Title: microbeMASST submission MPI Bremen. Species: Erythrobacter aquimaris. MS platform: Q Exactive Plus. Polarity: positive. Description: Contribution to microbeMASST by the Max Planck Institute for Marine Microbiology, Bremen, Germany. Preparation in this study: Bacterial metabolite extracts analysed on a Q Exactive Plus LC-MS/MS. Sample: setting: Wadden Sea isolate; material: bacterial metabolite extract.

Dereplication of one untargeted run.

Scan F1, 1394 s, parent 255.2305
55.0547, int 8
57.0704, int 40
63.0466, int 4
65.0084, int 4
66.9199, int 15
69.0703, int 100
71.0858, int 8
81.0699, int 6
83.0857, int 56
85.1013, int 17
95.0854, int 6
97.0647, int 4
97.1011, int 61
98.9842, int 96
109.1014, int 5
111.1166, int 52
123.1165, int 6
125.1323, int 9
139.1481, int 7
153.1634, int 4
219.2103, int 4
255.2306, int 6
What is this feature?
Composition C16H31O2+; not identified further. Likely class: Fatty Acyls. (p = 1.00)

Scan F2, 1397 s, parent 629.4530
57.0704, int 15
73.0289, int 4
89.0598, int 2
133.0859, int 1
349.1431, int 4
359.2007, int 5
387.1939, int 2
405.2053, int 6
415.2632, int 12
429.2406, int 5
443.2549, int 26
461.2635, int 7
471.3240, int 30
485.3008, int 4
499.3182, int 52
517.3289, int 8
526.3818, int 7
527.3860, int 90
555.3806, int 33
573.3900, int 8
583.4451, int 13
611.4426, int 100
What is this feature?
Unassigned.

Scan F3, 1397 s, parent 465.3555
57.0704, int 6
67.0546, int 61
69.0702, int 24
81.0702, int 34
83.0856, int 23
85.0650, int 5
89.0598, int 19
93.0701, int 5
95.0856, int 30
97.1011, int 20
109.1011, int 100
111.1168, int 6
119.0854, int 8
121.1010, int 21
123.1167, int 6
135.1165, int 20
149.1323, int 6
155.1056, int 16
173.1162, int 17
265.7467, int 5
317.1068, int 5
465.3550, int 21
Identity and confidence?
Tentative composition C28H49O5+. Possibly formed in the source. (p = 0.82)

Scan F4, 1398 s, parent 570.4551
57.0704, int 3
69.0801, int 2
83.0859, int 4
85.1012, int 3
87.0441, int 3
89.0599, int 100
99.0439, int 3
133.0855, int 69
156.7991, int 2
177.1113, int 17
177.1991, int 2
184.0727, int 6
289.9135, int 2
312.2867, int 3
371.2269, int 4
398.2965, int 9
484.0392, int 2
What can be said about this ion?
Likely formula C29H60O9 ([M+NH4]+, ion C29H64NO9+). Likely class: Organooxygen compounds. (p = 0.94).
Ranked candidates for C29H60O9 [M+NH4]+: CCCCCCCCCCCC(C)OCCOCCOCCOCCOCCOCCOCCOCCO 0.26 | CCCCCCCCCCCCCOCCOCCOCCOCCOCCOCCOCCOCCO 0.14 | CCCCCCCCCCC(CC)OCCOCCOCCOCCOCCOCCOCCOCCO (in silico) 0.04 | CCCCCCC(CCCCCC)OCCOCCOCCOCCOCCOCCOCCOCCO (in silico) 0.03 | none of these 0.53

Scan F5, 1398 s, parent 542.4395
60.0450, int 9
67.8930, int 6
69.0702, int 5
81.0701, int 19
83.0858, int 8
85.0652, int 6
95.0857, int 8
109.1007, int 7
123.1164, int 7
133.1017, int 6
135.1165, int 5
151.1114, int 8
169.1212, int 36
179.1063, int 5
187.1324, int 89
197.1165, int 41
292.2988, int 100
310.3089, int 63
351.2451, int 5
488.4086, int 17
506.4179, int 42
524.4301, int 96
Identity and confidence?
Tentative composition C31H60NO6+. (p = 0.59)

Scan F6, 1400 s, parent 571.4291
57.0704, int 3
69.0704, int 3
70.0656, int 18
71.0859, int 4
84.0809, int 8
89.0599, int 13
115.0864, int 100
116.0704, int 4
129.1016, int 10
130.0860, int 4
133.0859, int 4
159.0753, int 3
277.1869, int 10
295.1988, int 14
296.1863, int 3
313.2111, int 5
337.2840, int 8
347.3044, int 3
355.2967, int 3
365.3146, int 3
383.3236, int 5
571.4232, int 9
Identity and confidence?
Likely formula C31H58N2O7 ([M+H]+, ion C31H59N2O7+). Likely class: Carboxylic acids and derivatives. (p = 0.92)

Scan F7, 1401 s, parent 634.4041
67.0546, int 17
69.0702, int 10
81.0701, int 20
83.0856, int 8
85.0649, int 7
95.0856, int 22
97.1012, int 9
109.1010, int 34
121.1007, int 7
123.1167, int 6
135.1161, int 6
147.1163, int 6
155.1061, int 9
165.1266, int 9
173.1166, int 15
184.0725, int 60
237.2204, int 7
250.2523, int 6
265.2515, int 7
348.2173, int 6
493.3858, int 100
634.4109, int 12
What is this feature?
Composition C32H61NO9P+; not identified further. Likely class: Glycerophospholipids. (p = 0.96)

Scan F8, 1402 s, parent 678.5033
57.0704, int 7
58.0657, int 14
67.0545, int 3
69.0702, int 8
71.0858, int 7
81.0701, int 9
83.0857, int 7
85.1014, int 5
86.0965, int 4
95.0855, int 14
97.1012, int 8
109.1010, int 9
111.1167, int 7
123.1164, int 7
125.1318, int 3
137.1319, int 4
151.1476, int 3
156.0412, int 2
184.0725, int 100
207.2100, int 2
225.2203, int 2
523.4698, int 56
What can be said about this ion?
[M+H]+ of PC 28:0, C36H72NO8P (rule-based lipid annotation).
